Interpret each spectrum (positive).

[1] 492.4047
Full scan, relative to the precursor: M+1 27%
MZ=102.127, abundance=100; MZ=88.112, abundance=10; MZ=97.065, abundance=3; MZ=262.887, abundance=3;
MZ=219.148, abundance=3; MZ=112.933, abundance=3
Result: Tentative composition C30H54NO4+. Eluted at 19.5 min. CE 30.
Annotated peaks: 88.112 = C5H14N+; 102.127 = C6H16N+

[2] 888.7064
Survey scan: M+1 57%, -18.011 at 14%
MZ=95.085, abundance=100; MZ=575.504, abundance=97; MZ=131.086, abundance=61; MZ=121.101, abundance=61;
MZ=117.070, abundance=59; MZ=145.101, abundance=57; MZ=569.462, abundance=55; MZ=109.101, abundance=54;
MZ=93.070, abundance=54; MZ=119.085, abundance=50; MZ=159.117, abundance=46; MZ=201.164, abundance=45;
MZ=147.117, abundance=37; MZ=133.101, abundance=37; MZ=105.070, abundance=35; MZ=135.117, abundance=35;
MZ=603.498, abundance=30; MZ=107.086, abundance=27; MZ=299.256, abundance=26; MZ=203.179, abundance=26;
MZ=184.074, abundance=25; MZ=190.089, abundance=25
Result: Composition C57H94NO6+; not identified further. Eluted at 19.5 min. CE 30.
Annotated peaks: 93.070 = C7H9+; 95.085 = C7H11+; 105.070 = C8H9+; 107.086 = C8H11+; 109.101 = C8H13+; 117.070 = C9H9+; 119.085 = C9H11+; 121.101 = C9H13+; 131.086 = C10H11+; 133.101 = C10H13+; 135.117 = C10H15+; 145.101 = C11H13+; 147.117 = C11H15+; 159.117 = C12H15+; 201.164 = C15H21+; 203.179 = C15H23+; 575.504 = C40H65NO+•; 603.498 = C38H67O5+

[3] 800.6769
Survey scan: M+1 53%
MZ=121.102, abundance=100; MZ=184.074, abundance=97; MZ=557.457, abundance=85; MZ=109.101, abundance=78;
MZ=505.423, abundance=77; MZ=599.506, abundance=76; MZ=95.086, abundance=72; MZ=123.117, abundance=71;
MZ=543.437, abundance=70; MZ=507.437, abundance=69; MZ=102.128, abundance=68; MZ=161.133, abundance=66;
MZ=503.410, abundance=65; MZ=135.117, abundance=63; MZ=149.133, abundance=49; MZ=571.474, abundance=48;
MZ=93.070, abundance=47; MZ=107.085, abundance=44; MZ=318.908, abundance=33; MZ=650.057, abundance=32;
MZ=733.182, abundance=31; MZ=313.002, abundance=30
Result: Level 4: C50H90NO6+. Eluted at 19.5 min. CE 30.
Annotated peaks: 93.070 = C7H9+; 95.086 = C7H11+; 102.128 = C6H16N+; 107.085 = C8H11+; 109.101 = C8H13+; 121.102 = C9H13+; 123.117 = C9H15+; 135.117 = C10H15+; 149.133 = C11H17+; 161.133 = C12H17+; 505.423 = C32H57O4+; 557.457 = C36H61O4+

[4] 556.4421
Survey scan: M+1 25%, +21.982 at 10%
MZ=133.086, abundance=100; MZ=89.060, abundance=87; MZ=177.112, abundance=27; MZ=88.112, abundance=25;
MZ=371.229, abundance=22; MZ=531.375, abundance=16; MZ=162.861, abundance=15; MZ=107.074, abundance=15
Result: Composition C28H62NO9+; not identified further. Eluted at 19.5 min. CE 30.
Annotated peaks: 89.060 = C4H9O2+; 133.086 = C6H13O3+; 177.112 = C8H17O4+

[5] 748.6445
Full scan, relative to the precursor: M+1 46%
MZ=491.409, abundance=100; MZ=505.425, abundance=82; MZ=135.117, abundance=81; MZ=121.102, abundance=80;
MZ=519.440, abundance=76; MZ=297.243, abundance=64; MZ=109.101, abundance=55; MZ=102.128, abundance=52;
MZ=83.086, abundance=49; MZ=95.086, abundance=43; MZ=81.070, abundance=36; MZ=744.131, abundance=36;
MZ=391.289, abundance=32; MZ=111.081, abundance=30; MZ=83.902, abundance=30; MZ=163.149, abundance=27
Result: Composition C46H86NO6+; not identified further. Eluted at 19.5 min. CE 30.
Annotated peaks: 81.070 = C6H9+; 83.086 = C6H11+; 95.086 = C7H11+; 109.101 = C8H13+; 111.081 = C7H11O+; 121.102 = C9H13+; 135.117 = C10H15+; 491.409 = C31H55O4+; 505.425 = C32H57O4+; 519.440 = C33H59O4+

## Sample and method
Acquired on: Thermo Orbitrap ID-X Tribrid
Run type: pooled QC
Method: positive mode lipidomics, C18
Run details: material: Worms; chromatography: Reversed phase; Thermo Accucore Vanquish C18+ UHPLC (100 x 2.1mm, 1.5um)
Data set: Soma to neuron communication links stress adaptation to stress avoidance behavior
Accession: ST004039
